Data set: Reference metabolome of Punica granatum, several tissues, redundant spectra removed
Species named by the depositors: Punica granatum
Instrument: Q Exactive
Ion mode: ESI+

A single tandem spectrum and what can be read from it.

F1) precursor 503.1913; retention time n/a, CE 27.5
153.0183 100 C7H5O4+
341.1385 60 C20H21O5+
189.1275 19 C13H17O+
119.0859 15 C9H11+
257.0810 14 C15H13O4+
95.0861 11 C7H11+
323.1277 10 C20H19O4+
105.0705 10 C8H9+
285.0763 9 C16H13O5+
239.0698 9 C15H11O3+
127.0390 9 C6H7O3+
147.1169 8 C11H15+
149.0960 8 C10H13O+
161.1326 8 C12H17+
Result: Tentative composition C26H31O10+.
